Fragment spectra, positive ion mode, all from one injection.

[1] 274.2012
86.0966 | 1000 [C5H12N+]; 72.0811 | 470 [C4H10N+]; 84.0810 | 374 [C5H10N+]; 70.0655 | 262 [C4H8N+]; 160.1531 | 239; 129.1022 | 237; 120.0809 | 178 [C8H10N+]; 159.1493 | 173; 143.1179 | 156; 153.0912 | 148; 146.1178 | 139 [C7H16NO2+]; 87.0998 | 122; 116.0707 | 120 [C5H10NO2+]; 74.0603 | 116 [C3H8NO+]; 183.1132 | 115; 174.1687 | 87; 110.0714 | 84; 84.0446 | 79 [C4H6NO+]; 69.0702 | 76 [C5H9+]; 95.0492 | 73 [C6H7O+]; 211.1328 | 72 [C12H19O3+ (loss of C2H9NO)]; 60.0449 | 64 [C2H6NO+]; 99.0442 | 60 [C5H7O2+]; 100.0757 | 57 [C5H10NO+]; 101.0710 | 55; 55.0548 | 52 [C4H7+]; 173.1651 | 52; 109.0647 | 48 [C7H9O+]; 142.1230 | 46 [C8H16NO+]; 132.1022 | 45 [C6H14NO2+]; 58.0656 | 44 [C3H8N+]; 56.0500 | 44 [C3H6N+]; 104.0530 | 40; 103.1229 | 37; 161.0928 | 36; 118.0864 | 36
Assignment: The ion is C14H28NO4+. Class: Carboxylic acids and derivatives. (p = 0.96). RT = 1.9 min

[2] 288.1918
129.1023 | 1000 [C6H13N2O+]; 86.0966 | 579 [C5H12N+]; 72.0811 | 568 [C4H10N+]; 143.1180 | 312 [C7H15N2O+]; 157.0974 | 245 [C7H13N2O2+]; 132.1020 | 178 [C6H14NO2+]; 171.1129 | 98 [C8H15N2O2+]; 189.1235 | 66 [C8H17N2O3+ (loss of C5H9NO)]; 118.0863 | 60 [C5H12NO2+]; 84.0809 | 41 [C5H10N+]; 175.1076 | 40; 70.0655 | 27; 130.1059 | 21; 55.0548 | 20
Assignment: Likely formula C13H25N3O4 ([M+H]+, ion C13H26N3O4+). Class: Carboxylic acids and derivatives. (p = 0.98). RT = 1.8 min.
Chance of each structure for C13H25N3O4 [M+H]+: Gly-Val-Leu, CC(C)CC(NC(=O)C(NC(=O)CN)C(C)C)C(=O)O: 0.32 | Gly-Val-Ile, CCC(C)C(NC(=O)C(NC(=O)CN)C(C)C)C(=O)O: 0.07 | none of these: 0.61

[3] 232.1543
86.0966 | 1000 [C5H12N+]; 72.0811 | 354 [C4H10N+]; 101.0234 | 225 [C4H5O3+]; 214.1802 | 206; 100.0393 | 164 [C4H6NO2+]; 132.1019 | 150 [C6H14NO2+]; 186.1125 | 135 [C9H16NO3+ (loss of C2H6O)]; 168.1019 | 129 [C9H14NO2+ (loss of C2H8O2)]; 196.1696 | 106; 134.0448 | 105 [C4H8NO4+ (loss of C7H14)]; 179.1068 | 102 [C11H15O2+ (loss of 2 H2O + NH3)]; 197.1172 | 92 [C11H17O3+ (loss of H2O + NH3)]; 84.0809 | 91 [C5H10N+]; 69.0703 | 86 [C5H9+]; 214.1073 | 81; 81.0701 | 67 [C6H9+]; 151.1117 | 62 [C10H15O+ (loss of CH7NO3)]; 120.0809 | 60 [C8H10N+]; 215.1839 | 58; 196.1332 | 49 [C11H18NO2+ (loss of 2 H2O)]; 215.1281 | 49 [C11H19O4+ (loss of NH3)]; 83.0857 | 47 [C6H11+]; 129.1021 | 45; 88.0394 | 43 [C3H6NO2+]; 55.0547 | 42 [C4H7+]; 111.0805 | 37; 98.0600 | 35; 74.0603 | 33; 197.1734 | 32; 73.0287 | 31; 107.0856 | 30; 70.0655 | 30; 125.0961 | 26; 137.0959 | 26; 133.1009 | 26; 73.0845 | 26
Assignment: The ion is C11H22NO4+. Class: Carboxylic acids and derivatives. (p = 1.00). RT = 2.1 min

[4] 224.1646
224.1647 | 1000 [C13H22NO2+ (precursor)]; 70.0655 | 157 [C4H8N+]; 98.0601 | 141 [C5H8NO+]; 116.0706 | 120 [C5H10NO2+]; 107.0856 | 103 [C8H11+]; 109.1012 | 100 [C8H13+]; 95.0856 | 72 [C7H11+]; 137.0962 | 62 [C9H13O+ (loss of C4H9NO)]; 101.0598 | 61 [C5H9O2+]; 86.0965 | 56 [C5H12N+]; 124.1121 | 48 [C8H14N+]; 55.0547 | 43 [C4H7+]; 84.0810 | 41 [C5H10N+]; 108.0808 | 40 [C7H10N+]; 99.0441 | 33 [C5H7O2+]; 72.0811 | 33 [C4H10N+]; 206.1540 | 32 [C13H20NO+ (loss of H2O)]; 149.0962 | 29 [C10H13O+ (loss of C3H9NO)]; 67.0546 | 28 [C5H7+]; 100.0757 | 28 [C5H10NO+]; 83.0493 | 26 [C5H7O+]; 123.0804 | 21 [C8H11O+]; 119.0856 | 20 [C9H11+]; 150.0914 | 19 [C9H12NO+ (loss of C4H10O)]; 120.0809 | 19 [C8H10N+]; 109.0648 | 19 [C7H9O+]; 81.0701 | 19 [C6H9+]; 164.1066 | 19 [C10H14NO+ (loss of C3H8O)]; 121.1012 | 19; 178.1592 | 18 [C12H20N+ (loss of CH2O2)]; 155.1068 | 18 [C9H15O2+ (loss of C4H7N)]; 176.0373 | 18; 82.0654 | 18 [C5H8N+]; 105.0699 | 17 [C8H9+]; 93.0699 | 17 [C7H9+]; 69.0702 | 17 [C5H9+]
Assignment: Best ion formula, uncertain: C13H22NO2+. (p = 0.88). RT = 2.1 min

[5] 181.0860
163.0754 | 1000 [C10H11O2+ (loss of H2O)]; 135.0805 | 587 [C9H11O+ (loss of CH2O2)]; 181.0859 | 566 [C10H13O3+ (precursor)]; 99.0442 | 348 [C5H7O2+ (loss of C5H6O)]; 95.0492 | 310 [C6H7O+ (loss of C4H6O2)]; 121.1012 | 296; 93.0699 | 256 [C7H9+ (loss of C3H4O3)]; 86.0966 | 238; 121.0648 | 223 [C8H9O+ (loss of C2H4O2)]; 107.0856 | 204 [C8H11+ (loss of C2H2O3)]; 123.0804 | 189 [C8H11O+ (loss of C2H2O2)]; 84.0810 | 175; 72.0811 | 149; 56.9653 | 146; 121.0285 | 119 [C7H5O2+ (loss of C3H8O)]; 153.0910 | 115 [C9H13O2+ (loss of CO)]; 111.0804 | 114 [C7H11O+ (loss of C3H2O2)]; 117.0698 | 99 [C9H9+ (loss of CH2O2 + H2O)]; 136.1124 | 88; 137.0362 | 88; 69.0702 | 86 [C5H9+]; 123.0440 | 84 [C7H7O2+ (loss of C3H6O)]; 164.1438 | 81; 136.0756 | 80; 91.0542 | 79 [C7H7+ (loss of C3H6O3)]; 71.0494 | 76 [C4H7O+]; 139.0759 | 74 [C8H11O2+ (loss of C2H2O)]; 163.1116 | 71; 164.1070 | 70; 79.0544 | 69 [C6H7+]; 97.0650 | 66 [C6H9O+ (loss of C4H4O2)]; 120.0809 | 63; 109.0648 | 63 [C7H9O+ (loss of C3H4O2)]; 105.0701 | 62 [C8H9+ (loss of C2H4O3)]; 135.1166 | 61; 129.1023 | 60
Assignment: Formula only (level 4): ion C10H13O3+; adduct uncertain. RT = 1.9 min

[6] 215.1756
86.0966 | 1000 [C5H12N+]; 159.1493 | 716 [C8H19N2O+ (loss of C3H4O)]; 142.1227 | 541 [C8H16NO+ (loss of C3H7NO)]; 70.0655 | 325 [C4H8N+]; 215.1756 | 304 [C11H23N2O2+ (precursor)]; 145.1336 | 299 [C7H17N2O+ (loss of C4H6O)]; 181.0860 | 291; 128.1070 | 243 [C7H14NO+ (loss of C4H9NO)]; 72.0811 | 219 [C4H10N+]; 84.0809 | 190 [C5H10N+]; 81.0701 | 126 [C6H9+]; 199.0965 | 118; 127.1119 | 113 [C8H15O+ (loss of C3H8N2O)]; 155.1068 | 103 [C9H15O2+ (loss of C2H8N2)]; 71.0494 | 85 [C4H7O+]; 129.1023 | 78 [C6H13N2O+ (loss of C5H10O)]; 99.0442 | 72 [C5H7O2+]; 95.0492 | 67 [C6H7O+]; 197.1176 | 66; 179.1067 | 65; 116.0706 | 63 [C5H10NO2+ (loss of C6H13N)]; 69.0703 | 61 [C5H9+]; 86.0603 | 57 [C4H8NO+]; 133.1012 | 57 [C10H13+ (loss of CH10N2O2)]; 137.0961 | 57 [C9H13O+ (loss of C2H10N2O)]; 163.0755 | 56; 93.0699 | 55 [C7H9+]; 109.0649 | 53 [C7H9O+]; 130.0650 | 52; 173.1653 | 48 [C9H21N2O+ (loss of C2H2O)]; 151.1116 | 45 [C10H15O+ (loss of CH8N2O)]; 103.1230 | 42 [C5H15N2+]; 156.1385 | 42 [C9H18NO+ (loss of C2H5NO)]; 187.1442 | 40 [C9H19N2O2+ (loss of C2H4)]; 135.0806 | 40; 107.0856 | 40
Assignment: Likely formula C11H22N2O2 ([M+H]+, ion C11H23N2O2+). Class: Carboxylic acids and derivatives. (p = 0.95). RT = 1.8 min.
Chance of each structure for C11H22N2O2 [M+H]+: N-[5-(propanoylamino)pentyl]propanamide, CCC(=O)NCCCCCNC(=O)CC: 0.48 | none of these: 0.52

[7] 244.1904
244.1907 | 1000 [C13H26NO3+ (precursor)]; 226.1803 | 409 [C13H24NO2+ (loss of H2O)]; 86.0966 | 253 [C5H12N+]; 101.0598 | 240 [C5H9O2+]; 100.0757 | 221 [C5H10NO+]; 144.1384 | 208 [C8H18NO+]; 84.0809 | 151 [C5H10N+]; 144.1020 | 133 [C7H14NO2+]; 55.0548 | 104 [C4H7+]; 129.1022 | 83; 126.1277 | 82 [C8H16N+]; 109.1013 | 82 [C8H13+]; 72.0811 | 71 [C4H10N+]; 83.0493 | 58 [C5H7O+]; 69.0702 | 55 [C5H9+]; 207.1379 | 52; 99.0442 | 48 [C5H7O2+]; 70.0655 | 46 [C4H8N+]; 88.0394 | 44 [C3H6NO2+]; 149.0963 | 41 [C10H13O+ (loss of C3H13NO2)]; 109.0649 | 40 [C7H9O+]; 145.0760 | 38; 67.0547 | 37 [C5H7+]; 112.0757 | 32 [C6H10NO+]; 125.0961 | 29 [C8H13O+]; 126.0915 | 29 [C7H12NO+]; 208.1698 | 29 [C13H22NO+ (loss of 2 H2O)]; 98.0966 | 28 [C6H12N+]; 141.1023 | 27; 130.0653 | 26; 167.1069 | 25 [C10H15O2+ (loss of C3H11NO)]; 81.0700 | 24 [C6H9+]; 170.1177 | 24 [C9H16NO2+ (loss of C4H10O)]; 71.0495 | 24 [C4H7O+]; 95.0492 | 24 [C6H7O+]; 123.0805 | 24 [C8H11O+]
Assignment: The ion is C13H26NO3+. (p = 0.95). RT = 2.1 min

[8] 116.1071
116.1071 | 1000 [C6H14NO+ (precursor)]; 74.0603 | 210 [C3H8NO+ (loss of C3H6)]; 89.0420 | 173; 88.0758 | 146 [C4H10NO+ (loss of C2H4)]; 71.0859 | 146 [C5H11+ (loss of CH3NO)]; 69.0339 | 124; 70.0655 | 96 [C4H8N+ (loss of C2H6O)]; 75.0266 | 89; 56.9653 | 76; 61.0111 | 44; 99.0805 | 34 [C6H11O+ (loss of NH3)]; 69.0702 | 26 [C5H9+ (loss of CH5NO)]; 57.0704 | 22 [C4H9+ (loss of C2H5NO)]; 86.0602 | 17 [C4H8NO+ (loss of C2H6)]; 71.0494 | 16 [C4H7O+ (loss of C2H7N)]; 98.0965 | 15 [C6H12N+ (loss of H2O)]; 57.0340 | 14 [C3H5O+ (loss of C3H9N)]; 72.0810 | 12 [C4H10N+ (loss of C2H4O)]; 84.0810 | 8; 55.0548 | 7; 81.0701 | 7; 97.0648 | 5
Assignment: The ion is C6H14NO+. Class: Fatty Acyls. (p = 1.00). RT = 2.1 min

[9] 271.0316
156.0114 | 1000 [C6H6NO2S+ (piece *S(=O)(=O)c1ccc(N)cc1)]; 108.0444 | 336 [C6H6NO+]; 92.0495 | 189 [C6H6N+ (piece *c1ccc(N)cc1)]; 271.0316 | 103 [C9H11N4O2S2+ (precursor)]; 110.0601 | 31 [C6H8NO+]; 68.0499 | 31; 116.0277 | 28 [C3H6N3S+]
Assignment: [M+H]+ of sulfamethizole (C9H10N4O2S2); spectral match. Cc1nnc(NS(=O)(=O)c2ccc(N)cc2)s1. Compound class: Benzene and substituted derivatives. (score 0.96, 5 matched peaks). RT = 2.1 min

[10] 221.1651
204.1385 | 1000 [C13H18NO+ (loss of NH3)]; 221.1651 | 573 [C13H21N2O+ (precursor)]; 72.0811 | 409 [C4H10N+]; 86.0966 | 257 [C5H12N+]; 105.0700 | 212 [C8H9+]; 133.0648 | 197 [C9H9O+ (loss of C4H12N2)]; 91.0543 | 56 [C7H7+]; 120.0809 | 36; 205.1419 | 35; 176.0706 | 25; 117.0369 | 22; 84.0810 | 21
Assignment: Likely formula C13H20N2O ([M+H]+, ion C13H21N2O+). (p = 0.98). RT = 1.8 min

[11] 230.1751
212.1646 | 1000 [C12H22NO2+ (loss of H2O)]; 230.1751 | 801 [C12H24NO3+ (precursor)]; 100.0757 | 461 [C5H10NO+]; 101.0598 | 328 [C5H9O2+]; 130.1227 | 314 [C7H16NO+]; 86.0965 | 262 [C5H12N+]; 159.1493 | 143; 55.0548 | 135 [C4H7+]; 95.0856 | 92 [C7H11+]; 72.0811 | 90 [C4H10N+]; 83.0493 | 81 [C5H7O+]; 142.1227 | 80 [C8H16NO+ (loss of C4H8O2)]; 145.1336 | 68; 70.0655 | 64 [C4H8N+]; 156.1385 | 55 [C9H18NO+ (loss of C3H6O2)]; 84.0809 | 53 [C5H10N+]; 173.1649 | 52; 112.0757 | 49 [C6H10NO+]; 194.1539 | 45 [C12H20NO+ (loss of 2 H2O)]; 183.1137 | 41; 128.1070 | 41 [C7H14NO+]; 168.1384 | 36; 213.1683 | 35; 71.0495 | 28; 153.0911 | 27; 169.0862 | 27; 59.0496 | 23; 114.0914 | 23; 160.1527 | 22; 118.0861 | 22; 69.0703 | 21
Assignment: The ion is C12H24NO3+. (p = 1.00). RT = 2.2 min

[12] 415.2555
215.1393 | 1000 [C10H19N2O3+]; 70.0655 | 657 [C4H8N+]; 86.0966 | 267 [C5H12N+]; 173.1286 | 201 [C8H17N2O2+]; 72.0811 | 77 [C4H10N+]; 84.0809 | 65 [C5H10N+]; 216.1232 | 45 [C10H18NO4+]; 129.1022 | 44 [C6H13N2O+]; 201.1235 | 34; 216.1428 | 32; 116.0706 | 30; 136.0757 | 29; 87.0554 | 29; 169.1335 | 28; 120.0808 | 22; 110.0714 | 21
Assignment: Likely formula C19H34N4O6 ([M+H]+, ion C19H35N4O6+). Class: Polypeptides. (p = 0.99). RT = 2.1 min.
Chance of each structure for C19H34N4O6 [M+H]+: CCC(C)C(NC(=O)C(N)CO)C(=O)N1CCCC1C(=O)NC(C(=O)O)C(C)C (in silico): 0.08 | CC(C)CC(NC(=O)C(N)CO)C(=O)N1CCCC1C(=O)NC(C(=O)O)C(C)C (in silico): 0.04 | none of these: 0.88

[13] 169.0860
123.0805 | 1000 [C8H11O+ (loss of CH2O2)]; 95.0856 | 489 [C7H11+ (loss of C2H2O3)]; 141.0546 | 346; 151.0755 | 269 [C9H11O2+ (loss of H2O)]; 99.0441 | 201 [C5H7O2+ (loss of C4H6O)]; 169.0862 | 190 [C9H13O3+ (precursor)]; 105.0699 | 128 [C8H9+ (loss of CH2O2 + H2O)]; 79.0544 | 120 [C6H7+ (loss of C3H6O3)]; 109.0285 | 114 [C6H5O2+ (loss of C3H8O)]; 125.0598 | 112 [C7H9O2+ (loss of C2H4O)]; 81.0701 | 111 [C6H9+ (loss of C3H4O3)]; 109.0648 | 74 [C7H9O+ (loss of C2H4O2)]; 97.0648 | 69 [C6H9O+ (loss of C3H4O2)]; 126.0312 | 66; 111.0441 | 56 [C6H7O2+ (loss of C3H6O)]; 86.0966 | 52; 111.0805 | 44 [C7H11O+ (loss of C2H2O2)]; 67.0546 | 42 [C5H7+]; 72.0811 | 40; 71.0495 | 38 [C4H7O+ (loss of C5H6O2)]; 124.0838 | 36; 138.0620 | 35; 143.0703 | 32; 133.0648 | 32 [C9H9O+ (loss of 2 H2O)]; 84.9599 | 30; 93.0700 | 27 [C7H9+ (loss of C2H4O3)]; 56.9653 | 26; 113.0596 | 26; 147.0673 | 25; 95.0492 | 25 [C6H7O+ (loss of C3H6O2)]; 81.0337 | 21 [C5H5O+ (loss of C4H8O2)]; 69.0702 | 20 [C5H9+]; 127.0756 | 20 [C7H11O2+ (loss of C2H2O)]; 55.0184 | 20 [C3H3O+]
Assignment: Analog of Terrein (CCCC1CC(=O)C(=O)C1=O); mass difference +14.0157, +CH2. Formula C9H12O3, [M+H]+. The link is tentative. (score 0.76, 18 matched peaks). RT = 1.9 min

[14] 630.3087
86.0966 | 1000 [C5H12N+]; 116.0707 | 603 [C5H10NO2+]; 143.1180 | 595 [C7H15N2O+]; 187.0715 | 570 [C7H11N2O4+]; 70.0655 | 510 [C4H8N+]; 497.2359 | 501; 159.0766 | 384 [C6H11N2O3+]; 171.1130 | 344 [C8H15N2O2+]; 244.0932 | 232; 256.1292 | 227 [C11H18N3O4+]; 72.0812 | 221 [C4H10N+]; 227.1392 | 217 [C11H19N2O3+]; 129.1023 | 208 [C6H13N2O+]; 515.2463 | 203; 228.1343 | 193 [C10H18N3O3+]; 102.0550 | 190 [C4H8NO2+]; 74.0604 | 170 [C3H8NO+]; 84.0809 | 164 [C5H10N+]; 229.1554 | 160 [C11H21N2O3+]; 198.0874 | 159 [C8H12N3O3+]; 141.0660 | 156 [C6H9N2O2+]; 215.1392 | 142 [C10H19N2O3+]; 327.1304 | 140; 217.1187 | 134; 479.2227 | 131; 120.0655 | 125 [C4H10NO3+]; 345.1416 | 119; 199.1443 | 108 [C10H19N2O2+]; 169.0611 | 103 [C7H9N2O3+]; 131.0818 | 102 [C5H11N2O2+]; 84.0447 | 102 [C4H6NO+]; 453.2092 | 97; 136.0760 | 95 [C8H10NO+]; 357.1775 | 92; 199.1078 | 91 [C9H15N2O3+]; 170.0451 | 82 [C7H8NO4+]
Assignment: Likely formula C26H43N7O11 ([M+H]+, ion C26H44N7O11+). Class: Polypeptides. (p = 0.97). RT = 1.8 min

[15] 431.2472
86.0966 | 1000 [C5H12N+]; 215.1393 | 206 [C10H19N2O3+]; 70.0655 | 187 [C4H8N+]; 72.0811 | 179 [C4H10N+]; 243.1339 | 133 [C11H19N2O4+]; 187.1442 | 97 [C9H19N2O2+]; 132.1020 | 89 [C6H14NO2+]; 84.0810 | 71 [C5H10N+]; 187.0714 | 66 [C7H11N2O4+]; 102.0550 | 61 [C4H8NO2+]; 143.1180 | 54 [C7H15N2O+]; 245.1859 | 54 [C12H25N2O3+]; 129.1023 | 53 [C6H13N2O+]; 186.0877 | 47 [C7H12N3O3+]; 300.1545 | 47 [C13H22N3O5+]; 189.1234 | 45 [C8H17N2O3+]; 141.0658 | 41 [C6H9N2O2+]; 84.0445 | 40 [C4H6NO+]; 159.0767 | 40 [C6H11N2O3+]; 217.1547 | 40 [C10H21N2O3+]; 120.0808 | 36; 201.1237 | 35; 116.0707 | 34; 136.0757 | 34; 74.0603 | 33; 87.0998 | 32; 188.0705 | 31; 173.1284 | 28; 229.1188 | 27; 197.1288 | 24; 118.0864 | 23; 169.0612 | 22; 219.1335 | 22; 101.0710 | 22; 110.0712 | 21
Assignment: Likely formula C19H34N4O7 ([M+H]+, ion C19H35N4O7+). (p = 0.92). RT = 2.2 min

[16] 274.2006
230.1752 | 1000 [C12H24NO3+ (loss of C2H4O)]; 86.0965 | 604 [C5H12N+]; 212.1646 | 483 [C12H22NO2+ (loss of C2H6O2)]; 130.0652 | 263 [C9H8N+]; 100.0757 | 168 [C5H10NO+]; 256.1906 | 154 [C14H26NO3+ (loss of H2O)]; 130.1227 | 154 [C7H16NO+]; 101.0598 | 147 [C5H9O2+]; 84.0809 | 131 [C5H10N+]; 72.0811 | 110 [C4H10N+]; 120.0809 | 88 [C8H10N+]; 166.0864 | 80; 103.1230 | 73; 172.0758 | 70; 70.0655 | 63 [C4H8N+]; 257.1680 | 60; 128.1071 | 58 [C7H14NO+]; 69.0702 | 56 [C5H9+]; 231.1785 | 56; 118.0862 | 53 [C5H12NO2+]; 240.1229 | 52; 129.1023 | 48; 141.1021 | 48; 55.0548 | 45 [C4H7+]; 221.1177 | 44; 239.1275 | 41; 229.1905 | 38; 95.0857 | 36; 158.0066 | 35; 83.0493 | 34; 215.1393 | 30; 145.1337 | 30; 160.1331 | 30; 156.0115 | 28; 87.0998 | 28; 111.0807 | 27
Assignment: Best ion formula, uncertain: C14H28NO4+. (p = 0.80). RT = 2.2 min

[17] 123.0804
79.0181 | 1000 [C5H3O+ (loss of C3H8)]; 88.0233 | 562; 56.9653 | 312; 70.0129 | 141; 123.0805 | 141 [C8H11O+ (precursor)]; 79.0545 | 108 [C6H7+ (loss of C2H4O)]; 95.0856 | 107 [C7H11+ (loss of CO)]; 67.0546 | 60 [C5H7+ (loss of C3H4O)]; 81.0701 | 53 [C6H9+ (loss of C2H2O)]; 95.0492 | 47 [C6H7O+ (loss of C2H4)]; 105.0700 | 34; 97.0285 | 23
Assignment: Likely formula C8H10O ([M+H]+, ion C8H11O+). (p = 0.98). RT = 2.1 min

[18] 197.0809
151.0391 | 1000 [C8H7O3+ (loss of C2H6O)]; 179.0703 | 351 [C10H11O3+ (loss of H2O)]; 125.0598 | 291 [C7H9O2+ (loss of C3H4O2)]; 73.0287 | 285 [C3H5O2+]; 136.1121 | 158; 197.0809 | 131 [C10H13O4+ (precursor)]; 86.0966 | 103; 84.0809 | 68; 182.0574 | 63; 151.0744 | 44; 153.1388 | 42; 137.0962 | 39; 72.0811 | 36; 179.1049 | 32; 120.0809 | 32; 69.0702 | 31; 83.0493 | 30; 133.1011 | 30; 149.0598 | 27; 180.1383 | 26; 80.0496 | 25; 93.0700 | 25; 119.0855 | 24; 137.0599 | 22; 55.0184 | 21; 152.0423 | 21
Assignment: The ion is best explained as C10H13O4+. RT = 1.8 min

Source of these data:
Organism: Homo sapiens
Mass spectrometer: Q Exactive
Sample: clinical group: healthy; material: feces; method: C18 positive ESI, Q Exactive; extract: ethanol-water (9:1)
Project: Amerindians UrbanizationGradient
Accession: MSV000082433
